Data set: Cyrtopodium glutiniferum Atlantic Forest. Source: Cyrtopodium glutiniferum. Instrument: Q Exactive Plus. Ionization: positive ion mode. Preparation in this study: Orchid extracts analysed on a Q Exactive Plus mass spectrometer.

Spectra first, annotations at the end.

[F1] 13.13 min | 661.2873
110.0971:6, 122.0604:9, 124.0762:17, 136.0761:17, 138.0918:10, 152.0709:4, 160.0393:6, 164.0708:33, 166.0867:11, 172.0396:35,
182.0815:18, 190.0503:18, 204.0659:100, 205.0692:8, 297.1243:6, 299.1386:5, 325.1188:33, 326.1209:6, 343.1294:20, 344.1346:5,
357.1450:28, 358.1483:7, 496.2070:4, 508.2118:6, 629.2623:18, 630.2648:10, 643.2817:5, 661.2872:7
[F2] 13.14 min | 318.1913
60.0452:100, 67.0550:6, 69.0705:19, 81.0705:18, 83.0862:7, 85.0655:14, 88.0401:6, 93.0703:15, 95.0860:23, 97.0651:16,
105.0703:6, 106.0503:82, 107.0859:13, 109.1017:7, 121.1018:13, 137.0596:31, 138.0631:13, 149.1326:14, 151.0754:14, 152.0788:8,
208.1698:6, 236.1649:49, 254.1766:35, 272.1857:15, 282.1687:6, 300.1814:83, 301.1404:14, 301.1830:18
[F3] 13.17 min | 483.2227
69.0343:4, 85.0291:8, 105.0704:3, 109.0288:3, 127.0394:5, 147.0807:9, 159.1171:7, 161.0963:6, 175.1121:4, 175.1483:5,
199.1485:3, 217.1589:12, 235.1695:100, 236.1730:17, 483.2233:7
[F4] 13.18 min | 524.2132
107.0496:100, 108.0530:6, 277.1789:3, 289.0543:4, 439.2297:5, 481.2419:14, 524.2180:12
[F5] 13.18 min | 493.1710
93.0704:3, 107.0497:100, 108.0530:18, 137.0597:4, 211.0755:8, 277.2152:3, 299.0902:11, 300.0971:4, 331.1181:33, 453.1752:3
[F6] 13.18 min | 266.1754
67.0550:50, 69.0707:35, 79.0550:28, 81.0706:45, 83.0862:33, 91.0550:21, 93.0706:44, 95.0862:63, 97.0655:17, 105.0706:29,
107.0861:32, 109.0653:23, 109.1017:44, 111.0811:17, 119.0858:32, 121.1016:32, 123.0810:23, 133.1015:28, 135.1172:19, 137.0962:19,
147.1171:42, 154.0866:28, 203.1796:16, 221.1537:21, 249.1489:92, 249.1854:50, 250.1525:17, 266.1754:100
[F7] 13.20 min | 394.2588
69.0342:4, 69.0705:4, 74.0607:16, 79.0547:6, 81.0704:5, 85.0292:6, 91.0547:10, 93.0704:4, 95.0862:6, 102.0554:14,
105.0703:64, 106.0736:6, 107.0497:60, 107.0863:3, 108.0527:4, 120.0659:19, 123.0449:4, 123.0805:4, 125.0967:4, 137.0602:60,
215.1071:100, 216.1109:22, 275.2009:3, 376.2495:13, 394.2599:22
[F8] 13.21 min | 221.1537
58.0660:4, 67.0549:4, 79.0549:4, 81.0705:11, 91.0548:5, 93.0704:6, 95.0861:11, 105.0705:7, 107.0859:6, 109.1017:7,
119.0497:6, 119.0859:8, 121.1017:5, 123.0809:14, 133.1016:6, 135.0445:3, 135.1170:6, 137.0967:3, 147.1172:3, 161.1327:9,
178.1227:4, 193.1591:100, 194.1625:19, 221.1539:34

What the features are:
F1 (661.2873): C35H41N4O9+; most likely C35H40N4O9 as [M+H]+. No structure assigned. Likely class: Tetrapyrroles and derivatives.
Annotated peaks: m/z 661.2872 precursor; m/z 629.2623 C34H37N4O8+; m/z 357.1450 C19H21N2O5+; m/z 343.1294 C18H19N2O5+; m/z 325.1188 C18H17N2O4+; m/z 297.1243 C17H17N2O3+; m/z 204.0659 C11H10NO3+; m/z 190.0503 C10H8NO3+; m/z 182.0815 C9H12NO3+; m/z 172.0396 C10H6NO2+; m/z 166.0867 C9H12NO2+; m/z 164.0708 C9H10NO2+; m/z 160.0393 C9H6NO2+; m/z 152.0709 C8H10NO2+; m/z 138.0918 C8H12NO+; m/z 136.0761 C8H10NO+; m/z 124.0762 C7H10NO+; m/z 122.0604 C7H8NO+; m/z 110.0971 C7H12N+
F2 (318.1913): C15H28NO6+; most likely C15H27NO6 as [M+H]+. No structure assigned.
Chance of each structure for C15H27NO6 [M+H]+: O=C(O)CCCCCCCCCCC(=O)NC(CO)C(=O)O (in silico), p=19%; other, p=81%
Annotated peaks: m/z 300.1814 C15H26NO5+; m/z 254.1766 C14H24NO3+; m/z 236.1649 C14H22NO2+; m/z 208.1698 C13H22NO+; m/z 151.0754 C9H11O2+; m/z 149.1326 C11H17+; m/z 137.0596 C8H9O2+; m/z 121.1018 C9H13+; m/z 109.1017 C8H13+; m/z 107.0859 C8H11+; m/z 106.0503 C3H8NO3+; m/z 105.0703 C8H9+; m/z 97.0651 C6H9O+; m/z 95.0860 C7H11+; m/z 93.0703 C7H9+; m/z 88.0401 C3H6NO2+; m/z 85.0655 C5H9O+; m/z 83.0862 C6H11+; m/z 81.0705 C6H9+; m/z 69.0705 C5H9+; m/z 67.0550 C5H7+; m/z 60.0452 C2H6NO+
F3 (483.2227): Composition C24H35O10+; not identified further. Likely class: Prenol lipids.
Annotated peaks: m/z 483.2233 precursor; m/z 235.1695 C15H23O2+; m/z 217.1589 C15H21O+; m/z 175.1483 C13H19+; m/z 161.0963 C11H13O+; m/z 159.1171 C12H15+; m/z 147.0807 C10H11O+; m/z 127.0394 C6H7O3+; m/z 85.0291 C4H5O2+
F4 (524.2132): Not annotated.
F5 (493.1710): Composition C24H29O11+; not identified further.
Annotated peaks: m/z 331.1181 C18H19O6+; m/z 211.0755 C14H11O2+; m/z 137.0597 C8H9O2+; m/z 107.0497 C7H7O+
F6 (266.1754): Composition C15H24NO3+; not identified further.
Annotated peaks: m/z 266.1754 precursor; m/z 249.1489 C15H21O3+; m/z 221.1537 C14H21O2+; m/z 154.0866 C8H12NO2+; m/z 147.1171 C11H15+; m/z 137.0962 C9H13O+; m/z 135.1172 C10H15+; m/z 133.1015 C10H13+; m/z 123.0810 C8H11O+; m/z 121.1016 C9H13+; m/z 119.0858 C9H11+; m/z 111.0811 C7H11O+; m/z 109.1017 C8H13+; m/z 109.0653 C7H9O+; m/z 107.0861 C8H11+; m/z 105.0706 C8H9+; m/z 97.0655 C6H9O+; m/z 95.0862 C7H11+; m/z 93.0706 C7H9+; m/z 91.0550 C7H7+; m/z 83.0862 C6H11+; m/z 81.0706 C6H9+; m/z 79.0550 C6H7+; m/z 69.0707 C5H9+; m/z 67.0550 C5H7+
F7 (394.2588): Tentative composition C22H36NO5+.
Annotated peaks: m/z 394.2599 precursor; m/z 376.2495 C22H34NO4+; m/z 215.1071 C14H15O2+; m/z 137.0602 C8H9O2+; m/z 120.0659 C4H10NO3+; m/z 107.0497 C7H7O+; m/z 105.0703 C8H9+; m/z 102.0554 C4H8NO2+; m/z 95.0862 C7H11+; m/z 93.0704 C7H9+; m/z 91.0547 C7H7+; m/z 85.0292 C4H5O2+; m/z 81.0704 C6H9+; m/z 79.0547 C6H7+; m/z 74.0607 C3H8NO+; m/z 69.0705 C5H9+; m/z 69.0342 C4H5O+
F8 (221.1537): Composition C14H21O2+; not identified further. Possibly an in-source product of F6.
Annotated peaks: m/z 221.1539 precursor; m/z 193.1591 C13H21O+; m/z 161.1327 C12H17+; m/z 135.1170 C10H15+; m/z 133.1016 C10H13+; m/z 123.0809 C8H11O+; m/z 121.1017 C9H13+; m/z 119.0859 C9H11+; m/z 119.0497 C8H7O+; m/z 109.1017 C8H13+; m/z 107.0859 C8H11+; m/z 105.0705 C8H9+; m/z 95.0861 C7H11+; m/z 93.0704 C7H9+; m/z 91.0548 C7H7+; m/z 81.0705 C6H9+; m/z 67.0549 C5H7+
